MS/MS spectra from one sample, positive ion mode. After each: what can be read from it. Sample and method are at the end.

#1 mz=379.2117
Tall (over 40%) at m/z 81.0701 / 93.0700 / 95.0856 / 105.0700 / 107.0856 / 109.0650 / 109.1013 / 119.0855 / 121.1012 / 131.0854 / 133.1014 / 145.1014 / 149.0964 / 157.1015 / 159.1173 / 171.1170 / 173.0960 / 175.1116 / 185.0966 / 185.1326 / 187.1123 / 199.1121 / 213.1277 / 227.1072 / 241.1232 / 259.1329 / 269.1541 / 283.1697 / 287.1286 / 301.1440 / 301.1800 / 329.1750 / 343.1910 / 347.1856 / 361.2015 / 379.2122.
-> Main product ions: 361.2015 C21H29O5+, 107.0856 C8H11+. Likely formula C21H30O6 ([M+H]+, ion C21H31O6+). Confidence 0.86. Retention 9.0 min.

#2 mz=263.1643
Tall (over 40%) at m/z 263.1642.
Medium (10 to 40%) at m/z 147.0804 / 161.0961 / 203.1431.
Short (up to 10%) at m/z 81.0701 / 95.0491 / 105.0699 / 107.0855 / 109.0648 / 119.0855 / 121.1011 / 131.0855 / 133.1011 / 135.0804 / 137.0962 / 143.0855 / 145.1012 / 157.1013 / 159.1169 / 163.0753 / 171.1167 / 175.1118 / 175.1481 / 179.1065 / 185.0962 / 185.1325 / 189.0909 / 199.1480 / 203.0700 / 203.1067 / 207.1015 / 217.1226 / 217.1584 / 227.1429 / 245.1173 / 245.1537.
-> Level 3: related to the [M+H-H2O]+ ion of artemisinin, CC1CCC2C(C)C(=O)OC3OC4(C)CCC1C32OO4, with +CH2 -O (-1.9793 Da). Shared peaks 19, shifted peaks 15. That gives C16H23O3+. The link is tentative. Retention 7.6 min.

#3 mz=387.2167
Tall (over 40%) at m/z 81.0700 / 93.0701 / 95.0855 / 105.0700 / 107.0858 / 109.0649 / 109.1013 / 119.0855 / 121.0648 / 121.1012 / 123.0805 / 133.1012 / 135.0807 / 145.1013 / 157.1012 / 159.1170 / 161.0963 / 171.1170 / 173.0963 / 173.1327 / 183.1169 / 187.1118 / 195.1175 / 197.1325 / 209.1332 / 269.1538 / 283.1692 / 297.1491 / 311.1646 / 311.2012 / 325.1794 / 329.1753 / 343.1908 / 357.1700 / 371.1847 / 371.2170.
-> Peaks explained: 371.1847 C22H27O5+, 311.1646 C20H23O3+. The ion is C23H31O5+. Confidence 0.99. Retention 9.0 min.

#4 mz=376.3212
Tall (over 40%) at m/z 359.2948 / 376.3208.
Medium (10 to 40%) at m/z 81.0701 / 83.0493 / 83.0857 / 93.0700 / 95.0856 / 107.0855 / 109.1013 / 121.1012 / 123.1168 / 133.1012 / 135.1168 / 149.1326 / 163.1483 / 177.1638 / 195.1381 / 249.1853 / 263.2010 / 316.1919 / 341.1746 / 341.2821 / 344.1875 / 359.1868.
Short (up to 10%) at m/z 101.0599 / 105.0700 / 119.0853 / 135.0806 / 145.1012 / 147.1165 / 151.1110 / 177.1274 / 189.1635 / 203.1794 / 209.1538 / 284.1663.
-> The ion is C24H42NO2+. Class: Steroids and steroid derivatives. Confidence 1.00. Retention 9.1 min.

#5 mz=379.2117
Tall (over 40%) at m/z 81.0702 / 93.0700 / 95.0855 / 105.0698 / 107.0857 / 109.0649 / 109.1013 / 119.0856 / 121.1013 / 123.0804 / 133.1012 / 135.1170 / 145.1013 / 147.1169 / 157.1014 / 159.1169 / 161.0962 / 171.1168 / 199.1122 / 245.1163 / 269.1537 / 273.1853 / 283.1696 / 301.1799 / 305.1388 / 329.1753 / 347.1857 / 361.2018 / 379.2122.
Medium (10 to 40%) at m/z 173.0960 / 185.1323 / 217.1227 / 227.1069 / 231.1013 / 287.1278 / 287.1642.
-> Fragments: 347.1857 C20H27O5+, 305.1388 C17H21O5+, 301.1799 C19H25O3+, 283.1696 C19H23O2+. Likely formula C21H30O6 ([M+H]+, ion C21H31O6+). Confidence 0.84. Retention 9.3 min.

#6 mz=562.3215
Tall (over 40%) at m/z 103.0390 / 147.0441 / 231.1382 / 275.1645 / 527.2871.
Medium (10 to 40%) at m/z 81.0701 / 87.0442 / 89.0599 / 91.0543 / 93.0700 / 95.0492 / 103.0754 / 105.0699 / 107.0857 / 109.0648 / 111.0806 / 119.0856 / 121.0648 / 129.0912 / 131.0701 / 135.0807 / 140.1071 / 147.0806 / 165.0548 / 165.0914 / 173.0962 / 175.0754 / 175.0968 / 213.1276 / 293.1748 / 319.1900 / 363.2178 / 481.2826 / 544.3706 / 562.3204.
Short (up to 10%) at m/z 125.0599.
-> Main product ions: 527.2871 C27H43O10+, 231.1382 C15H19O2+, 147.0441 C9H7O2+, 103.0390 C4H7O3+. The ion is C27H48NO11+. Confidence 0.93. Retention 8.0 min.

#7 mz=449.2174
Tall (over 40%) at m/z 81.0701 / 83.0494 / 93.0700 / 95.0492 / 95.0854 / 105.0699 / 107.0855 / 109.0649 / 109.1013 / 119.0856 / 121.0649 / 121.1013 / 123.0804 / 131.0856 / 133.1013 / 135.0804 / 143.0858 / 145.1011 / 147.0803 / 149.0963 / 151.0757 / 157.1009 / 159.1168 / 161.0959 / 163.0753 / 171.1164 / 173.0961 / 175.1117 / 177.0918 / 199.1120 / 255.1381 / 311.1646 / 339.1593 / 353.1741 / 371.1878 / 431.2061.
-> Assigned ions: 119.0856 C9H11+, 107.0855 C8H11+. Likely formula C24H32O8 ([M+H]+, ion C24H33O8+). Confidence 0.94. Retention 8.0 min.

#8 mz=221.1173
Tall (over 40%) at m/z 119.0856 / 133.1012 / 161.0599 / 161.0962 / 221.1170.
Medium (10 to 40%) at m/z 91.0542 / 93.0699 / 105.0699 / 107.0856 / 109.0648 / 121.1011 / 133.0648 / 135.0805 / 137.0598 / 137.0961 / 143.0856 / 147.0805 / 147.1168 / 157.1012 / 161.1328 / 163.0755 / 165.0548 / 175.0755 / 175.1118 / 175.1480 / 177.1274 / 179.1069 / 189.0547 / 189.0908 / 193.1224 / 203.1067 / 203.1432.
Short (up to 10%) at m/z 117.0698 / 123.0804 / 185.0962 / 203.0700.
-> Assigned ions: 203.1067 C13H15O2+, 175.1118 C12H15O+, 161.0962 C11H13O+, 161.0599 C10H9O2+, 133.1012 C10H13+, 119.0856 C9H11+. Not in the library, but it fragments like Eremofortin B (C=C(C)C1CC2(C)C(=CC1=O)C1OC1C(O)C2C) offset by -28.0313 = -C2H4. (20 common, 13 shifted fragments) Likely C13H16O3, observed as [M+H]+. The link is tentative. Retention 7.8 min.

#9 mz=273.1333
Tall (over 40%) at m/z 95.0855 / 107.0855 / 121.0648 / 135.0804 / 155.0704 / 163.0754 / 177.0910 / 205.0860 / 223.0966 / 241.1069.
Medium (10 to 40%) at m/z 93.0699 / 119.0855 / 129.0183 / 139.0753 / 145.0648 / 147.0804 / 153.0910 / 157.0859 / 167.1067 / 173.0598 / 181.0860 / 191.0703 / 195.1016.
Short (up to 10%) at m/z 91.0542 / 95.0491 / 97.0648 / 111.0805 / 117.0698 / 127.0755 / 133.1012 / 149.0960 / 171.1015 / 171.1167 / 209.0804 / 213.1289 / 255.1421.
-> Fragments: 241.1069 C12H17O5+, 177.0910 C11H13O2+, 163.0754 C10H11O2+, 135.0804 C9H11O+, 107.0855 C8H11+, 95.0855 C7H11+. Likely formula C13H20O6 ([M+H]+, ion C13H21O6+). Confidence 0.98. Retention 7.1 min.

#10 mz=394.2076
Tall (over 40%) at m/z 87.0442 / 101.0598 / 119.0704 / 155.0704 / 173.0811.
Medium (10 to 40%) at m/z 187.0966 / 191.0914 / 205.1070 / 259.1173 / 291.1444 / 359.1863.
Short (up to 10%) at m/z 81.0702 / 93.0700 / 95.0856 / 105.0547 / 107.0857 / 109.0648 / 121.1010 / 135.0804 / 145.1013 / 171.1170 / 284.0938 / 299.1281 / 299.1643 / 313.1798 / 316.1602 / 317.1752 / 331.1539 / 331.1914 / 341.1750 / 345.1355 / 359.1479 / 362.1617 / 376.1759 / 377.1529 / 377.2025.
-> Main product ions: 155.0704 C8H11O3+, 87.0442 C4H7O2+. Likely formula C17H28O9 ([M+NH4]+, ion C17H32NO9+). Class: Carboxylic acids and derivatives. Confidence 0.99. Retention 7.5 min.

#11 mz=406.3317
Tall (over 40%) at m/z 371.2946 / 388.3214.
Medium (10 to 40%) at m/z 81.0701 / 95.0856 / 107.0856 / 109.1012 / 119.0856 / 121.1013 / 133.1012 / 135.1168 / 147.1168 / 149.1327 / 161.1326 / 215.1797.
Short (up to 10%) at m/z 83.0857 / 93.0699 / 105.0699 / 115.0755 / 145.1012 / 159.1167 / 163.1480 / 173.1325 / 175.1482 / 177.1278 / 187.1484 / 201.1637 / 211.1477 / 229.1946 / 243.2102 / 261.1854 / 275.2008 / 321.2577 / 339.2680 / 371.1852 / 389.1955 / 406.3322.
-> Assigned ions: 388.3214 C25H42NO2+, 371.2946 C25H39O2+, 81.0701 C6H9+. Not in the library, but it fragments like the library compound (CC(CCC(=O)O)C1CCC2C3C(O)CC4CC(NN)CCC4(C)C3CCC12C) offset by -0.9952 = +CH -N. (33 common, 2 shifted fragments) Formula C25H43NO3, [M+H]+. The scaffold is a hypothesis. Retention 9.4 min.

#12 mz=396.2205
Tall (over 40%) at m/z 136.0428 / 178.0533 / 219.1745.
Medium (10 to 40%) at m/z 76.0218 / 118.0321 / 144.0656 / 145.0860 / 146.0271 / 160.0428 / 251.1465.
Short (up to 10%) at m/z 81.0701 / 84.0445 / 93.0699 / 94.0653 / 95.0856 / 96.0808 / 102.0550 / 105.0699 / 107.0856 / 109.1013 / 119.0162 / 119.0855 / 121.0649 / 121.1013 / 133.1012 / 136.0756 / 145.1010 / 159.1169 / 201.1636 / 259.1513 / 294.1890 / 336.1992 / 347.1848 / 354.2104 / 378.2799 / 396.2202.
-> Fragment formulas: 251.1465 C15H23OS+, 219.1745 C15H23O+, 178.0533 C6H12NO3S+, 146.0271 C5H8NO2S+, 136.0428 C4H10NO2S+, 118.0321 C4H8NOS+. Likely formula C21H33NO4S ([M+H]+, ion C21H34NO4S+). Confidence 0.87. Retention 10.0 min.

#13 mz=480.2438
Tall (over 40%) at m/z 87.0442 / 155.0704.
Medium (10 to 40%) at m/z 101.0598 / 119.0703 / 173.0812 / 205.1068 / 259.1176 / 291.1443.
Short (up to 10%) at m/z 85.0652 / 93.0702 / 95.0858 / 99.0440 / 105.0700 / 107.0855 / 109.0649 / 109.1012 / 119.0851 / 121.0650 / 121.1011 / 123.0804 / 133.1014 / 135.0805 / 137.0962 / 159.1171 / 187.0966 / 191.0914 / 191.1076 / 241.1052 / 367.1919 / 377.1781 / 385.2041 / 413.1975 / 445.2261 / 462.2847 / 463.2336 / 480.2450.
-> Fragments: 155.0704 C8H11O3+, 87.0442 C4H7O2+. Likely formula C21H34O11 ([M+NH4]+, ion C21H38NO11+). Class: Carboxylic acids and derivatives. Confidence 0.95. Retention 8.5 min.
Ranked candidates for C21H34O11 [M+NH4]+: 0.18 COC(=O)CC(C)OC(=O)CC(C)OC(=O)CC(C)OC(=O)CC(C)OC(=O)CC(C)O (in silico); 0.82 other

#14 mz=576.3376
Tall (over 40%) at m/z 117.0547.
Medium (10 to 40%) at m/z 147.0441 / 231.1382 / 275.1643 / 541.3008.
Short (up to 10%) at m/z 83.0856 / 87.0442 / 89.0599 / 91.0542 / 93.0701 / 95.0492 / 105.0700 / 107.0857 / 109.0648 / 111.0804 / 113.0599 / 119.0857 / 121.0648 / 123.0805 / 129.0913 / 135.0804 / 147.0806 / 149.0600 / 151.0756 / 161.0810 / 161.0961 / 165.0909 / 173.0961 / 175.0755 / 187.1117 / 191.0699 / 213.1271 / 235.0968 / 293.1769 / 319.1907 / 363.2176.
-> Fragment formulas: 147.0441 C9H7O2+, 117.0547 C5H9O3+. Likely formula C28H46O11 ([M+NH4]+, ion C28H50NO11+). Confidence 0.96. Retention 8.8 min.

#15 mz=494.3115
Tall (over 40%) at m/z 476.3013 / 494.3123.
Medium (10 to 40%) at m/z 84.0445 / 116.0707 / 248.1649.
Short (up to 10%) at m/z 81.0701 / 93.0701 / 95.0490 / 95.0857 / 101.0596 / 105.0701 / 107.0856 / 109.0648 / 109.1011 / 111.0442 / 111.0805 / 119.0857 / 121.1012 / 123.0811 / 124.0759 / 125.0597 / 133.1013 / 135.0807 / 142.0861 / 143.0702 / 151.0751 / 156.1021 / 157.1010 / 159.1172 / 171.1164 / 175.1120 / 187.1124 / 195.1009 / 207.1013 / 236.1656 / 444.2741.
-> Peaks explained: 476.3013 C27H42NO6+, 248.1649 C15H22NO2+, 116.0707 C5H10NO2+, 84.0445 C4H6NO+. The ion is C27H44NO7+. Confidence 1.00. Retention 9.5 min.

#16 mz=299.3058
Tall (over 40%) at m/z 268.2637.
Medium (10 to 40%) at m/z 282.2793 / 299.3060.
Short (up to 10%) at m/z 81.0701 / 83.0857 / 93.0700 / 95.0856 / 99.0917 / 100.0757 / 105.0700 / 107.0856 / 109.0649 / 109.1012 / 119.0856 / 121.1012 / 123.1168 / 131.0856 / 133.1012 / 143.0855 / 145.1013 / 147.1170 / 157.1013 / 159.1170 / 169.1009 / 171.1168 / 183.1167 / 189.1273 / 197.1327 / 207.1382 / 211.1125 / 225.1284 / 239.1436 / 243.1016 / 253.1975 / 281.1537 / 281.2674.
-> Assigned ions: 282.2793 C18H36NO+, 268.2637 C17H34NO+. Likely formula C18H38N2O ([M+H]+, ion C18H39N2O+). Confidence 0.97. Retention 9.9 min.

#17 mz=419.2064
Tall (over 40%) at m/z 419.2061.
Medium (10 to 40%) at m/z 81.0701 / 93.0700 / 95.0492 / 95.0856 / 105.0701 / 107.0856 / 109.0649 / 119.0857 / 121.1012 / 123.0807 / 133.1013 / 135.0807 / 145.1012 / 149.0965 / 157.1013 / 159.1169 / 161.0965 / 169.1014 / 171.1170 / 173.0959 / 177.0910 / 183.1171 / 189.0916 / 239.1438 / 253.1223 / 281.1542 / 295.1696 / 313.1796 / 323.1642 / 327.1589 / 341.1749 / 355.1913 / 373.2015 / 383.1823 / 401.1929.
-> Main product ions: 341.1749 C21H25O4+, 107.0856 C8H11+. Likely formula C23H30O7 ([M+H]+, ion C23H31O7+). Confidence 0.82. Retention 8.3 min.

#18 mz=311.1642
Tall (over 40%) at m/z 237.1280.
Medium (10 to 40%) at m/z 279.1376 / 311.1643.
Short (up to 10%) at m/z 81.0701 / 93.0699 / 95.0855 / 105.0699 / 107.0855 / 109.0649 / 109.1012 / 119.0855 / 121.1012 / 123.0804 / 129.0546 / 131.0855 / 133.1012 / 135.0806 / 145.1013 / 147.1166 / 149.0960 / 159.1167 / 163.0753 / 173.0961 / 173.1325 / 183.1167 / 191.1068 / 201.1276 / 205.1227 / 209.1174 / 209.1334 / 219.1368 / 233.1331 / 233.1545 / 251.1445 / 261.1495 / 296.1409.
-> Assigned ions: 279.1376 C19H19O2+, 237.1280 C17H17O+, 209.1174 C12H17O3+, 129.0546 C6H9O3+. The ion is C20H23O3+. Confidence 1.00. Retention 9.7 min.

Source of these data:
Source given for the study: environmental samples
Mass spectrometer: Q Exactive
Material: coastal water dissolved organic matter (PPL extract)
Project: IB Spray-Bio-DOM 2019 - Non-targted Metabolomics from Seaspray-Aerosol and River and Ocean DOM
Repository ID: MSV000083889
